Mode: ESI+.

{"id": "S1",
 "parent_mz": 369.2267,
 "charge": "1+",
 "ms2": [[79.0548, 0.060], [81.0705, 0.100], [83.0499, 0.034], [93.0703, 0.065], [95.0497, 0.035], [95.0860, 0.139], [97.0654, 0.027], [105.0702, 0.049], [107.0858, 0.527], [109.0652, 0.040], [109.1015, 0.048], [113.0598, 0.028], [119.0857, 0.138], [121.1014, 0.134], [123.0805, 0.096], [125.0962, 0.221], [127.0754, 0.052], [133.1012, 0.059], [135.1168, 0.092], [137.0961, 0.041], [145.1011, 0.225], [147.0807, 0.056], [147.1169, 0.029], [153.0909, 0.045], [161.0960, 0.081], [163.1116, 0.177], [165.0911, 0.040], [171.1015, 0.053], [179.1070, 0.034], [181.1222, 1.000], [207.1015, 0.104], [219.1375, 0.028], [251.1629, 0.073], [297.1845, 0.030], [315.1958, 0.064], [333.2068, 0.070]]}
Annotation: The ion is C20H33O6+. Confidence 1.00. RT 9.0 min.
Peak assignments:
  79.0548: C6H7+
  81.0705: C6H9+
  93.0703: C7H9+
  95.0860: C7H11+
  105.0702: C8H9+
  107.0858: C8H11+
  109.0652: C7H9O+
  109.1015: C8H13+
  119.0857: C9H11+
  121.1014: C9H13+
  123.0805: C8H11O+
  125.0962: C8H13O+
  127.0754: C7H11O2+
  133.1012: C10H13+
  135.1168: C10H15+
  137.0961: C9H13O+
  145.1011: C11H13+
  147.0807: C10H11O+
  153.0909: C9H13O2+
  161.0960: C11H13O+
  163.1116: C11H15O+
  171.1015: C9H15O3+ (C11H18O3 lost)
  181.1222: C11H17O2+ (C9H16O4 lost)
  207.1015: C12H15O3+ (C8H18O3 lost)
  315.1958: C20H27O3+ (3 H2O lost)
  333.2068: C20H29O4+ (2 H2O lost)

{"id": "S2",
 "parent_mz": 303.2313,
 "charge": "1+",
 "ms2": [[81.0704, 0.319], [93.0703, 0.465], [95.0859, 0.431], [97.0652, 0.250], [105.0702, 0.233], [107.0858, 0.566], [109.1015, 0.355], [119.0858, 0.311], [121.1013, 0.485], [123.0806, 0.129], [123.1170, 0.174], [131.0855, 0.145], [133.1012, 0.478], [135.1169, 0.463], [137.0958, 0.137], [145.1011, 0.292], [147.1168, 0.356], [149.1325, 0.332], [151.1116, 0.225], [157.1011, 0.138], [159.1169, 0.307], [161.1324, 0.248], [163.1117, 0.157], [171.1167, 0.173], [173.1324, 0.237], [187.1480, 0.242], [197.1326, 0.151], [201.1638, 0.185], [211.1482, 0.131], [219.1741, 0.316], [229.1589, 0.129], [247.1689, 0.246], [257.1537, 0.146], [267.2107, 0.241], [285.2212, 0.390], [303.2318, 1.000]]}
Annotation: The ion is C20H31O2+. Confidence 1.00. RT 8.8 min.
Peak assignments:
  81.0704: C6H9+
  93.0703: C7H9+
  95.0859: C7H11+
  97.0652: C6H9O+
  105.0702: C8H9+ (C12H22O2 lost)
  107.0858: C8H11+ (C12H20O2 lost)
  109.1015: C8H13+ (C12H18O2 lost)
  119.0858: C9H11+ (C11H20O2 lost)
  121.1013: C9H13+ (C11H18O2 lost)
  123.0806: C8H11O+ (C12H20O lost)
  123.1170: C9H15+ (C11H16O2 lost)
  131.0855: C10H11+ (C10H20O2 lost)
  133.1012: C10H13+ (C10H18O2 lost)
  135.1169: C10H15+ (C10H16O2 lost)
  137.0958: C9H13O+ (C11H18O lost)
  145.1011: C11H13+ (C9H18O2 lost)
  147.1168: C11H15+ (C9H16O2 lost)
  149.1325: C11H17+ (C9H14O2 lost)
  151.1116: C10H15O+ (C10H16O lost)
  157.1011: C12H13+ (C8H18O2 lost)
  159.1169: C12H15+ (C8H16O2 lost)
  161.1324: C12H17+ (C8H14O2 lost)
  163.1117: C11H15O+ (C9H16O lost)
  171.1167: C13H15+ (C7H16O2 lost)
  173.1324: C13H17+ (C7H14O2 lost)
  187.1480: C14H19+ (C6H12O2 lost)
  201.1638: C15H21+ (C5H10O2 lost)
  219.1741: C15H23O+ (C5H8O lost)
  229.1589: C16H21O+ (C4H10O lost)
  247.1689: C16H23O2+ (C4H8 lost)
  267.2107: C20H27+ (2 H2O lost)
  285.2212: C20H29O+ (H2O lost)
  303.2318: C20H31O2+ (precursor)

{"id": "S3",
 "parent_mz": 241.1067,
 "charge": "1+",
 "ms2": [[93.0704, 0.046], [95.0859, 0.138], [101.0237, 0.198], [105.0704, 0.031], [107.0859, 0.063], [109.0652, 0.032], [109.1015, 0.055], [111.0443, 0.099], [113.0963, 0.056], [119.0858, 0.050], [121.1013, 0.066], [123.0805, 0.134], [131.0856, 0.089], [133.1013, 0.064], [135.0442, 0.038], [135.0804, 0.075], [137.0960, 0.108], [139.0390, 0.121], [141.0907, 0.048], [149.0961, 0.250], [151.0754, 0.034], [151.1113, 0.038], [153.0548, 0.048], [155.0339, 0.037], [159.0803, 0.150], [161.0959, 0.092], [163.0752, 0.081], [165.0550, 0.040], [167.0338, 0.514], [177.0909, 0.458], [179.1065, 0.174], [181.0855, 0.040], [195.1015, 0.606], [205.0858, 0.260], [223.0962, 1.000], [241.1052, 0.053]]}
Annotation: C12H17O5+; most likely C12H16O5 as [M+H]+. No structure assigned. Confidence 0.89. RT 8.8 min.
Peak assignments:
  93.0704: C7H9+ (C5H8O5 lost)
  95.0859: C7H11+ (C5H6O5 lost)
  101.0237: C4H5O3+ (C8H12O2 lost)
  107.0859: C8H11+ (C4H6O5 lost)
  109.1015: C8H13+ (C4H4O5 lost)
  111.0443: C6H7O2+ (C6H10O3 lost)
  113.0963: C7H13O+ (C5H4O4 lost)
  119.0858: C9H11+ (C3H6O5 lost)
  121.1013: C9H13+ (C3H4O5 lost)
  123.0805: C8H11O+ (C4H6O4 lost)
  131.0856: C10H11+ (C2H6O5 lost)
  133.1013: C10H13+ (C2H4O5 lost)
  137.0960: C9H13O+ (C3H4O4 lost)
  139.0390: C7H7O3+ (C5H10O2 lost)
  141.0907: C8H13O2+ (C4H4O3 lost)
  149.0961: C10H13O+ (C2H4O4 lost)
  153.0548: C8H9O3+ (C4H8O2 lost)
  159.0803: C11H11O+ (CH6O4 lost)
  161.0959: C11H13O+ (CH4O4 lost)
  163.0752: C10H11O2+ (C2H6O3 lost)
  165.0550: C9H9O3+ (C3H8O2 lost)
  167.0338: C8H7O4+ (C4H10O lost)
  177.0909: C11H13O2+ (CH2O2 + H2O lost)
  179.1065: C11H15O2+ (CH2O3 lost)
  181.0855: C10H13O3+ (C2H4O2 lost)
  195.1015: C11H15O3+ (CH2O2 lost)
  205.0858: C12H13O3+ (2 H2O lost)
  223.0962: C12H15O4+ (H2O lost)
  241.1052: C12H17O5+ (precursor)

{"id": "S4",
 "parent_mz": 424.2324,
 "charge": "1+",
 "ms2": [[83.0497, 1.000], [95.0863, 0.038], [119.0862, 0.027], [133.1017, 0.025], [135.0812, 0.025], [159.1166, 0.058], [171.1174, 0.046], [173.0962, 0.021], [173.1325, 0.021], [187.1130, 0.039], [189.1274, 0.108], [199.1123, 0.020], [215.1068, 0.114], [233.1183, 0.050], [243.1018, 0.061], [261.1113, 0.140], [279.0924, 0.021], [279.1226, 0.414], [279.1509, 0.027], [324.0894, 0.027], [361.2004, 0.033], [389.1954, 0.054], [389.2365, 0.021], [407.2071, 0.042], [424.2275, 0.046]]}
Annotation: C22H34NO7+; most likely C22H30O7 as [M+NH4]+. No structure assigned. Confidence 0.98. RT 8.8 min.
Peak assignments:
  83.0497: C5H7O+
  159.1166: C12H15+
  171.1174: C13H15+
  189.1274: C13H17O+
  215.1068: C14H15O2+
  233.1183: C14H17O3+ (C8H17NO4 lost)
  279.1226: C15H19O5+ (C7H15NO2 lost)
  389.1954: C22H29O6+ (H2O + NH3 lost)
  407.2071: C22H31O7+ (NH3 lost)

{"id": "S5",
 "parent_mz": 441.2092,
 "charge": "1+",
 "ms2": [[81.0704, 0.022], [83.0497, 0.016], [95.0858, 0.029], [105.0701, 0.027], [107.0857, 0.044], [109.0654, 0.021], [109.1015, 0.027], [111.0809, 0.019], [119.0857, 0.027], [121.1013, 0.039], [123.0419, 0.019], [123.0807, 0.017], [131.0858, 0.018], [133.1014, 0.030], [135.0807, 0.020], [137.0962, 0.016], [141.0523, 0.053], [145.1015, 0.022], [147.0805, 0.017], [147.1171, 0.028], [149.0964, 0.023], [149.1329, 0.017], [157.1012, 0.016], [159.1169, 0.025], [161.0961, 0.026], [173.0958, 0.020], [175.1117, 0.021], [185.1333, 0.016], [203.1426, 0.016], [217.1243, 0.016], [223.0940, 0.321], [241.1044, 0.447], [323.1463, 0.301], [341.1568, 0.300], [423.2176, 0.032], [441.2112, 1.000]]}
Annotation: C20H34NaO9+; most likely C20H34O9 as [M+Na]+. No structure assigned. Confidence 0.95. RT 8.9 min.
Peak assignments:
  81.0704: C6H9+
  95.0858: C7H11+
  105.0701: C8H9+
  107.0857: C8H11+
  109.0654: C7H9O+
  109.1015: C8H13+
  111.0809: C7H11O+
  119.0857: C9H11+
  121.1013: C9H13+
  123.0419: C5H8NaO2+
  133.1014: C10H13+
  141.0523: C5H10NaO3+
  145.1015: C11H13+
  147.1171: C11H15+
  149.0964: C10H13O+
  159.1169: C12H15+
  161.0961: C11H13O+
  173.0958: C12H13O+
  175.1117: C12H15O+
  223.0940: C10H16NaO4+
  241.1044: C10H18NaO5+
  323.1463: C15H24NaO6+ (C5H10O3 lost)
  341.1568: C15H26NaO7+ (C5H8O2 lost)
  441.2112: C20H34NaO9+ (precursor)

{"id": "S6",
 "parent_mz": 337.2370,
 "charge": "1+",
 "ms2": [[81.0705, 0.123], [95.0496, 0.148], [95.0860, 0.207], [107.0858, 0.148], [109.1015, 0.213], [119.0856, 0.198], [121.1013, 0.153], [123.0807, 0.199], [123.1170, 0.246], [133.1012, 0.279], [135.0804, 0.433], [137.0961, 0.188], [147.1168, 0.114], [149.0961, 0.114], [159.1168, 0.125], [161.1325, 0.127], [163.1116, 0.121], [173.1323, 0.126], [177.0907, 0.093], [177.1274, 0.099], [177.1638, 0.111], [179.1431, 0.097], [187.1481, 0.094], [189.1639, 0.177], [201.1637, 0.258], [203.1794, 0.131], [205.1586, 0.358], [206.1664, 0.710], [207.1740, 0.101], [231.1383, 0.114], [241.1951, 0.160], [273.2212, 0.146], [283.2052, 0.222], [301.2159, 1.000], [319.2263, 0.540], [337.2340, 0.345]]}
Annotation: The ion is C20H33O4+. Confidence 1.00. RT 9.0 min.
Peak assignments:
  81.0705: C6H9+
  95.0496: C6H7O+
  95.0860: C7H11+
  107.0858: C8H11+
  109.1015: C8H13+
  119.0856: C9H11+
  121.1013: C9H13+
  123.0807: C8H11O+
  123.1170: C9H15+
  133.1012: C10H13+
  137.0961: C9H13O+
  147.1168: C11H15+ (C9H18O4 lost)
  149.0961: C10H13O+ (C10H20O3 lost)
  159.1168: C12H15+ (C8H18O4 lost)
  161.1325: C12H17+ (C8H16O4 lost)
  163.1116: C11H15O+ (C9H18O3 lost)
  173.1323: C13H17+ (C7H16O4 lost)
  177.0907: C11H13O2+ (C9H20O2 lost)
  177.1274: C12H17O+ (C8H16O3 lost)
  177.1638: C13H21+ (C7H12O4 lost)
  179.1431: C12H19O+ (C8H14O3 lost)
  187.1481: C14H19+ (C6H14O4 lost)
  189.1639: C14H21+ (C6H12O4 lost)
  201.1637: C15H21+ (C5H12O4 lost)
  203.1794: C15H23+ (C5H10O4 lost)
  205.1586: C14H21O+ (C6H12O3 lost)
  206.1664: C14H22O+•
  207.1740: C14H23O+ (C6H10O3 lost)
  241.1951: C18H25+ (C2H8O4 lost)
  273.2212: C19H29O+ (CH2O2 + H2O lost)
  283.2052: C20H27O+ (3 H2O lost)
  301.2159: C20H29O2+ (2 H2O lost)
  319.2263: C20H31O3+ (H2O lost)
  337.2340: C20H33O4+ (precursor)

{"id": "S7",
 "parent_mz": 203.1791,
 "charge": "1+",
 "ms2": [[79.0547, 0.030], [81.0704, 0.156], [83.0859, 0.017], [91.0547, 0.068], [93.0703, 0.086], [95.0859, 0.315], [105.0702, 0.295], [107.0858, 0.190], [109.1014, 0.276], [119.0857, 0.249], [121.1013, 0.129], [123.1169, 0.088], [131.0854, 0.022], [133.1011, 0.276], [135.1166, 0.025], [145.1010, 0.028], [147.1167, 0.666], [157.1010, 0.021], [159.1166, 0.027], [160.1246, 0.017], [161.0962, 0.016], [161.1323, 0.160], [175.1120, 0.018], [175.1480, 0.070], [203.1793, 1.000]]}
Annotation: The ion is C15H23+. Confidence 1.00. RT 8.8 min.
Peak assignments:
  79.0547: C6H7+ (C9H16 lost)
  81.0704: C6H9+ (C9H14 lost)
  91.0547: C7H7+ (C8H16 lost)
  93.0703: C7H9+ (C8H14 lost)
  95.0859: C7H11+ (C8H12 lost)
  105.0702: C8H9+ (C7H14 lost)
  107.0858: C8H11+ (C7H12 lost)
  109.1014: C8H13+ (C7H10 lost)
  119.0857: C9H11+ (C6H12 lost)
  121.1013: C9H13+ (C6H10 lost)
  123.1169: C9H15+ (C6H8 lost)
  133.1011: C10H13+ (C5H10 lost)
  145.1010: C11H13+ (C4H10 lost)
  147.1167: C11H15+ (C4H8 lost)
  159.1166: C12H15+ (C3H8 lost)
  161.1323: C12H17+ (C3H6 lost)
  175.1480: C13H19+ (C2H4 lost)
  203.1793: C15H23+ (precursor)

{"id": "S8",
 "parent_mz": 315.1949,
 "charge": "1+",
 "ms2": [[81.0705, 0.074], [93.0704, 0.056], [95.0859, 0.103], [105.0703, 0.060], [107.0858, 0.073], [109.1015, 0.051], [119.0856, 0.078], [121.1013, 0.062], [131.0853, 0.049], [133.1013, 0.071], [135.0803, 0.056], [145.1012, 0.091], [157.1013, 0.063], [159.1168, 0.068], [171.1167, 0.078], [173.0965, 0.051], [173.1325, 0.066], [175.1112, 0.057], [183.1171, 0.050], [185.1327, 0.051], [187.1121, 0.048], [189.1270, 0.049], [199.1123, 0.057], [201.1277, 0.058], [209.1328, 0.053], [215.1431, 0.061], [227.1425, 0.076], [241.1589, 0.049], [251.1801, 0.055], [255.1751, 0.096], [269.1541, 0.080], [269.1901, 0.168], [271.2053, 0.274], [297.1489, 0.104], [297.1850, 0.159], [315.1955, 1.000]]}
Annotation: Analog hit: 7-hydroxy-10-(hydroxymethyl)-4,8,11,15-tetramethylbicyclo[11.2.0]pentadeca-4,8,14-trien-6-one | CC1=CC(=O)C(O)C(C)=CC(CO)C(C)CC2C=C(C)C2CC1 | [M+H-2H2O]+ | delta +31.9898 | +O2. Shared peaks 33, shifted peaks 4. That gives C20H27O3+. The formula is firmer than the structure. RT 9.0 min.
Peak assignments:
  81.0705: C6H9+
  93.0704: C7H9+
  95.0859: C7H11+
  105.0703: C8H9+
  107.0858: C8H11+
  109.1015: C8H13+
  119.0856: C9H11+ (C11H16O3 lost)
  121.1013: C9H13+ (C11H14O3 lost)
  131.0853: C10H11+ (C10H16O3 lost)
  133.1013: C10H13+ (C10H14O3 lost)
  145.1012: C11H13+ (C9H14O3 lost)
  157.1013: C12H13+ (C8H14O3 lost)
  159.1168: C12H15+ (C8H12O3 lost)
  171.1167: C13H15+ (C7H12O3 lost)
  173.1325: C13H17+ (C7H10O3 lost)
  175.1112: C12H15O+ (C8H12O2 lost)
  183.1171: C14H15+ (C6H12O3 lost)
  185.1327: C14H17+ (C6H10O3 lost)
  187.1121: C13H15O+ (C7H12O2 lost)
  189.1270: C13H17O+ (C7H10O2 lost)
  199.1123: C14H15O+ (C6H12O2 lost)
  201.1277: C14H17O+ (C6H10O2 lost)
  209.1328: C16H17+ (C4H10O3 lost)
  227.1425: C16H19O+ (C4H8O2 lost)
  241.1589: C17H21O+ (C3H6O2 lost)
  269.1541: C18H21O2+ (C2H6O lost)
  297.1850: C20H25O2+ (H2O lost)
  315.1955: C20H27O3+ (precursor)

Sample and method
Source given for the study: environmental samples
Acquired on: Q Exactive
Preparation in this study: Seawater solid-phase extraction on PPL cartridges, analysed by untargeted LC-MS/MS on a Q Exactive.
Extract: PPL solid-phase extraction
Material: coastal sea water DOM
Study: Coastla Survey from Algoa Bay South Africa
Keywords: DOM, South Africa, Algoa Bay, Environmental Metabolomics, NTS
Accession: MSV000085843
